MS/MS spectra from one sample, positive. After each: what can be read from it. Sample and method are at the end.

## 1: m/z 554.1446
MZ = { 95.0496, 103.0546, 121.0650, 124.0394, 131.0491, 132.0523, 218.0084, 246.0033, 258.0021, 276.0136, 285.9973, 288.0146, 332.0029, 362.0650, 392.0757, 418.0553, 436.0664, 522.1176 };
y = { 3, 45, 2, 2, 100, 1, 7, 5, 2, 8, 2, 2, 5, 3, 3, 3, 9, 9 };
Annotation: Unknown. CE 27.5.

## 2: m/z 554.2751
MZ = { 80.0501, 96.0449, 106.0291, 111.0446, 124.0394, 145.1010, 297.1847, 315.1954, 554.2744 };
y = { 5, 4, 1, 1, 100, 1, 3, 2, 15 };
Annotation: Ion formula C31H40NO8+; adduct and structure open. Class: Prenol lipids. CE 27.5.
Peak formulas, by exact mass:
80.0501: C5H6N+
96.0449: C5H6NO+
124.0394: C6H6NO2+
554.2744: C31H40NO8+ precursor

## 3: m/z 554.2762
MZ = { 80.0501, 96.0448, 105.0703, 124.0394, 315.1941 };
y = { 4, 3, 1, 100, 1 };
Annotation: Ion formula C31H40NO8+; adduct and structure open. Class: Prenol lipids. CE 27.5.
Peak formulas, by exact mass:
80.0501: C5H6N+
124.0394: C6H6NO2+

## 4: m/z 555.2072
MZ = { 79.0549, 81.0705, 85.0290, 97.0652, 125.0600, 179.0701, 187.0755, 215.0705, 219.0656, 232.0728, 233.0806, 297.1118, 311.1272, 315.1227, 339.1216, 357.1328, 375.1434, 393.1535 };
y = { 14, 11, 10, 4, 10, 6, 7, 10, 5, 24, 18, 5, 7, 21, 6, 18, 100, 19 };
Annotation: Ion C26H35O13+, likely [M+H]+ of C26H34O13; structure open. CE 27.5.
Peak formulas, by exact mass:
79.0549: C6H7+
81.0705: C6H9+
85.0290: C4H5O2+
97.0652: C6H9O+
125.0600: C7H9O2+
179.0701: C10H11O3+
187.0755: C12H11O2+
215.0705: C13H11O3+
219.0656: C12H11O4+
232.0728: C13H12O4+•
233.0806: C13H13O4+
297.1118: C18H17O4+
311.1272: C19H19O4+
315.1227: C18H19O5+
357.1328: C20H21O6+
375.1434: C20H23O7+
393.1535: C20H25O8+

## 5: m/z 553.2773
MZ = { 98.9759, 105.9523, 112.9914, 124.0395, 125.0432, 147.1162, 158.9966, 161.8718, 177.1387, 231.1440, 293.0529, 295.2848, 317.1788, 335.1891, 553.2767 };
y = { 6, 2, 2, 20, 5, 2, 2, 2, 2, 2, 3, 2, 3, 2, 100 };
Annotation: Unknown. CE 27.5.

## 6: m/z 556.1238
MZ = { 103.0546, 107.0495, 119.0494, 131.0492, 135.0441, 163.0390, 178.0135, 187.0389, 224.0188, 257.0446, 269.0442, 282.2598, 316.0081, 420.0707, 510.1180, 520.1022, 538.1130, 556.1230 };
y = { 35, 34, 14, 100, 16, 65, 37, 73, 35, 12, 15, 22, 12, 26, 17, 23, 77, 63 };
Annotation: Ion C30H22NO10+, likely [M+H]+ of C30H21NO10; structure open. CE 27.5.
Peak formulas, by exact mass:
103.0546: C8H7+
107.0495: C7H7O+
119.0494: C8H7O+
131.0492: C9H7O+
135.0441: C8H7O2+
163.0390: C9H7O3+
187.0389: C11H7O3+
224.0188: C9H6NO6+
257.0446: C14H9O5+
269.0442: C15H9O5+
420.0707: C22H14NO8+
510.1180: C29H20NO8+
520.1022: C30H18NO8+
538.1130: C30H20NO9+
556.1230: C30H22NO10+ precursor

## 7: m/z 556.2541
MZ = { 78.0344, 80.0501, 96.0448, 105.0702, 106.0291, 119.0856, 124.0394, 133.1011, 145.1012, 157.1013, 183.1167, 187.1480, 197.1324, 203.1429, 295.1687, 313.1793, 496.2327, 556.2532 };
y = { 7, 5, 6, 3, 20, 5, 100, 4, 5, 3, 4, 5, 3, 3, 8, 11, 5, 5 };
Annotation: Ion C30H38NO9+, likely [M+H]+ of C30H37NO9; structure open. CE 27.5.
Peak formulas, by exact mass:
78.0344: C5H4N+
80.0501: C5H6N+
96.0448: C5H6NO+
106.0291: C6H4NO+
119.0856: C9H11+
124.0394: C6H6NO2+
145.1012: C11H13+
187.1480: C14H19+
295.1687: C20H23O2+
313.1793: C20H25O3+
496.2327: C28H34NO7+
556.2532: C30H38NO9+ precursor

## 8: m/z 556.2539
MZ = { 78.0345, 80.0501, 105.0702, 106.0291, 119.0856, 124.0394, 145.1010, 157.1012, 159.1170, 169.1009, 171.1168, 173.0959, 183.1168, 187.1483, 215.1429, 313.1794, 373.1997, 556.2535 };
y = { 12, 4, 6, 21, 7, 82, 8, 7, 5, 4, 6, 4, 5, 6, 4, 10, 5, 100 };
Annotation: Ion C30H38NO9+, likely [M+H]+ of C30H37NO9; structure open. CE 27.5.
Peak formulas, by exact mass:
78.0345: C5H4N+
80.0501: C5H6N+
105.0702: C8H9+
106.0291: C6H4NO+
119.0856: C9H11+
124.0394: C6H6NO2+
145.1010: C11H13+
157.1012: C12H13+
159.1170: C12H15+
169.1009: C13H13+
171.1168: C13H15+
173.0959: C12H13O+
183.1168: C14H15+
187.1483: C14H19+
215.1429: C15H19O+
313.1794: C20H25O3+
556.2535: C30H38NO9+ precursor

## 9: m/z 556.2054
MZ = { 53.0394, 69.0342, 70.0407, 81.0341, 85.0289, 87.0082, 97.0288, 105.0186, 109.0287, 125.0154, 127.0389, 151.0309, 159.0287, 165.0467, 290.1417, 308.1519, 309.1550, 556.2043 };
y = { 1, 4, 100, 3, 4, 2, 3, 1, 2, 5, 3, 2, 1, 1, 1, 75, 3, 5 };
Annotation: No confident match or formula. CE 27.5.

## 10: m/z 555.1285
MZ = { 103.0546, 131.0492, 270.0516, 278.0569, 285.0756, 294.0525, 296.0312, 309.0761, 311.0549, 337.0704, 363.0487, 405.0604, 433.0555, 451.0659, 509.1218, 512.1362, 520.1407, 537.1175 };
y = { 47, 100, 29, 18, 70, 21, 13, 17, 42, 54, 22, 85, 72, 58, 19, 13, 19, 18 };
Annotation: Ion C31H23O10+, likely [M+H]+ of C31H22O10; structure open. CE 27.5.
Peak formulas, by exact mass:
103.0546: C8H7+
131.0492: C9H7O+
278.0569: C17H10O4+•
285.0756: C16H13O5+
294.0525: C17H10O5+•
309.0761: C18H13O5+
311.0549: C17H11O6+
337.0704: C19H13O6+
405.0604: C22H13O8+
433.0555: C23H13O9+
451.0659: C23H15O10+
537.1175: C31H21O9+

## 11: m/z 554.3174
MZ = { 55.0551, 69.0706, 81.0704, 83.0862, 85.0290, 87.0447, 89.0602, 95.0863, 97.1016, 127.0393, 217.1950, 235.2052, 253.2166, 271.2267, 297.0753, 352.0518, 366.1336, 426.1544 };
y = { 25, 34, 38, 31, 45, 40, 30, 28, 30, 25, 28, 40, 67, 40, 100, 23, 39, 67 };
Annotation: Ion C25H48NO12+, likely [M+NH4]+ of C25H44O12; structure open. CE 27.5.
Peak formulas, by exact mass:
55.0551: C4H7+
69.0706: C5H9+
81.0704: C6H9+
83.0862: C6H11+
85.0290: C4H5O2+
87.0447: C4H7O2+
89.0602: C4H9O2+
95.0863: C7H11+
97.1016: C7H13+
127.0393: C6H7O3+
217.1950: C16H25+
235.2052: C16H27O+
253.2166: C16H29O2+
271.2267: C16H31O3+
297.0753: C17H13O5+

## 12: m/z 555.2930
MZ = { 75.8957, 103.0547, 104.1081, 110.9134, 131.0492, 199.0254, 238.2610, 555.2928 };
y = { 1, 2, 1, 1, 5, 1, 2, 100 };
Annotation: Unknown. CE 27.5.

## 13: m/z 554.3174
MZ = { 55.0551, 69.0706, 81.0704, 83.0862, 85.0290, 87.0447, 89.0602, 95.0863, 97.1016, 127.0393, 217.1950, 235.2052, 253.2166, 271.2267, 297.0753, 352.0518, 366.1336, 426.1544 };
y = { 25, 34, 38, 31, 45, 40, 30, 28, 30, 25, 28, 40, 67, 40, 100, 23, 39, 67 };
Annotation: Ion C25H48NO12+, likely [M+NH4]+ of C25H44O12; structure open. CE 27.5.
Peak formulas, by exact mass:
55.0551: C4H7+
69.0706: C5H9+
81.0704: C6H9+
83.0862: C6H11+
85.0290: C4H5O2+
87.0447: C4H7O2+
89.0602: C4H9O2+
95.0863: C7H11+
97.1016: C7H13+
127.0393: C6H7O3+
217.1950: C16H25+
235.2052: C16H27O+
253.2166: C16H29O2+
271.2267: C16H31O3+
297.0753: C17H13O5+

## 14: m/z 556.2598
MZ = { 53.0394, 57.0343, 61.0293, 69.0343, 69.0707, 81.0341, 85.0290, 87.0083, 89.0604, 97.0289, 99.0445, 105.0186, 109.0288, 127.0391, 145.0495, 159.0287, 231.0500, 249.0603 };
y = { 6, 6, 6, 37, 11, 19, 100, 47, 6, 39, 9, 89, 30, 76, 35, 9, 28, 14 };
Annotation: Ion C23H42NO14+, likely [M+NH4]+ of C23H38O14; structure open. CE 27.5.
Peak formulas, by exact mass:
53.0394: C4H5+
57.0343: C3H5O+
61.0293: C2H5O2+
69.0343: C4H5O+
69.0707: C5H9+
81.0341: C5H5O+
85.0290: C4H5O2+
87.0083: C3H3O3+
89.0604: C4H9O2+
97.0289: C5H5O2+
99.0445: C5H7O2+
105.0186: C3H5O4+
109.0288: C6H5O2+
127.0391: C6H7O3+
145.0495: C6H9O4+
159.0287: C6H7O5+
231.0500: C9H11O7+
249.0603: C9H13O8+

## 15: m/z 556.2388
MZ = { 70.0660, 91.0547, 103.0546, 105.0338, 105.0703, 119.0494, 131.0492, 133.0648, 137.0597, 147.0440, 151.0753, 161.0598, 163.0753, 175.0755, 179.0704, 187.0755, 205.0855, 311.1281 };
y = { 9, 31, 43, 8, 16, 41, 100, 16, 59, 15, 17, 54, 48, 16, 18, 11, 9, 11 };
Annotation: Ion formula C26H38NO12+; adduct and structure open. CE 27.5.
Peak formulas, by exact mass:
91.0547: C7H7+
103.0546: C8H7+
105.0338: C7H5O+
105.0703: C8H9+
119.0494: C8H7O+
131.0492: C9H7O+
133.0648: C9H9O+
137.0597: C8H9O2+
147.0440: C9H7O2+
151.0753: C9H11O2+
161.0598: C10H9O2+
163.0753: C10H11O2+
175.0755: C11H11O2+
179.0704: C10H11O3+
187.0755: C12H11O2+
205.0855: C12H13O3+

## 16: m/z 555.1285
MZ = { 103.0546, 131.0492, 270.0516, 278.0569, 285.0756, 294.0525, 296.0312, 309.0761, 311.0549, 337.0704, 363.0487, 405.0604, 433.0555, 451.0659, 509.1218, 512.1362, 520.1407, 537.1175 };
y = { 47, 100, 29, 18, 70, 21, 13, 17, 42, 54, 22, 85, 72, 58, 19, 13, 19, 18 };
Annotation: Ion C31H23O10+, likely [M+H]+ of C31H22O10; structure open. CE 27.5.
Peak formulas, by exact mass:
103.0546: C8H7+
131.0492: C9H7O+
278.0569: C17H10O4+•
285.0756: C16H13O5+
294.0525: C17H10O5+•
309.0761: C18H13O5+
311.0549: C17H11O6+
337.0704: C19H13O6+
405.0604: C22H13O8+
433.0555: C23H13O9+
451.0659: C23H15O10+
537.1175: C31H21O9+

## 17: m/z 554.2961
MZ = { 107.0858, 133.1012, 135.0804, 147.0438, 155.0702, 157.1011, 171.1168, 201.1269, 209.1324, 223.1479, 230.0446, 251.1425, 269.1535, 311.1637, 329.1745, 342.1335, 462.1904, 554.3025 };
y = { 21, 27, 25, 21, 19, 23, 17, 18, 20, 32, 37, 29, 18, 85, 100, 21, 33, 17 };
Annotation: Ion formula C28H44NO10+; adduct and structure open. CE 27.5.
Peak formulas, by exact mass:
107.0858: C8H11+
133.1012: C10H13+
135.0804: C9H11O+
147.0438: C9H7O2+
155.0702: C8H11O3+
157.1011: C12H13+
171.1168: C13H15+
201.1269: C14H17O+
209.1324: C16H17+
223.1479: C17H19+
230.0446: C12H8NO4+
251.1425: C18H19O+
269.1535: C18H21O2+
329.1745: C20H25O4+
554.3025: C28H44NO10+ precursor

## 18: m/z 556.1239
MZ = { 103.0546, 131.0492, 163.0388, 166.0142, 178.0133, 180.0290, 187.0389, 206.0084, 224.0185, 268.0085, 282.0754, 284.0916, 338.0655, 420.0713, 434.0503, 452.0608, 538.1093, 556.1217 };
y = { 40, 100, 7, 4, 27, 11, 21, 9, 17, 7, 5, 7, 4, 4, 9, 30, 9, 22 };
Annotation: Level 4: C30H21NO10 | [M+H]+. CE 27.5.
Peak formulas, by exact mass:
103.0546: C8H7+
131.0492: C9H7O+
163.0388: C9H7O3+
166.0142: C7H4NO4+
180.0290: C8H6NO4+
187.0389: C11H7O3+
224.0185: C9H6NO6+
268.0085: C10H6NO8+
284.0916: C16H14NO4+
338.0655: C18H12NO6+
420.0713: C22H14NO8+
434.0503: C22H12NO9+
452.0608: C22H14NO10+
556.1217: C30H22NO10+ precursor

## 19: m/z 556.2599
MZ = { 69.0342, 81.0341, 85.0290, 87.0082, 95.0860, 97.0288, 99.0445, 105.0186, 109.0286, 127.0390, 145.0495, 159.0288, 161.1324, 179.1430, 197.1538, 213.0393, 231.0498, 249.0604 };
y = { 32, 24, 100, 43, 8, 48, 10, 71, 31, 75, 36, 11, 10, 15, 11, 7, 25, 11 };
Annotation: Ion C23H42NO14+, likely [M+NH4]+ of C23H38O14; structure open. CE 27.5.
Peak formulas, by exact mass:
69.0342: C4H5O+
81.0341: C5H5O+
85.0290: C4H5O2+
87.0082: C3H3O3+
95.0860: C7H11+
97.0288: C5H5O2+
99.0445: C5H7O2+
105.0186: C3H5O4+
109.0286: C6H5O2+
127.0390: C6H7O3+
145.0495: C6H9O4+
159.0288: C6H7O5+
161.1324: C12H17+
179.1430: C12H19O+
197.1538: C12H21O2+
213.0393: C9H9O6+
231.0498: C9H11O7+
249.0604: C9H13O8+

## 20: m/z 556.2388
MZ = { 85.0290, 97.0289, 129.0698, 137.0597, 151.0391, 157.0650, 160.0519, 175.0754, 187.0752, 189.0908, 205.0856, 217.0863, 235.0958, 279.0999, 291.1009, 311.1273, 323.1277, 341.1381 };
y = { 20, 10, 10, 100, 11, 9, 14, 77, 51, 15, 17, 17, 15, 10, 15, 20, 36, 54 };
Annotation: Ion formula C26H38NO12+; adduct and structure open. Class: Lignan glycosides. CE 27.5.
Peak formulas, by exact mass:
85.0290: C4H5O2+
97.0289: C5H5O2+
129.0698: C10H9+
137.0597: C8H9O2+
151.0391: C8H7O3+
157.0650: C11H9O+
160.0519: C10H8O2+•
175.0754: C11H11O2+
187.0752: C12H11O2+
189.0908: C12H13O2+
205.0856: C12H13O3+
217.0863: C13H13O3+
235.0958: C13H15O4+

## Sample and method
Organism listed for the study: Scutellaria barbata
Mass spectrometer: Q Exactive
Study: Reference metabolome of Scutellaria barbata, several tissues, redundant spectra removed
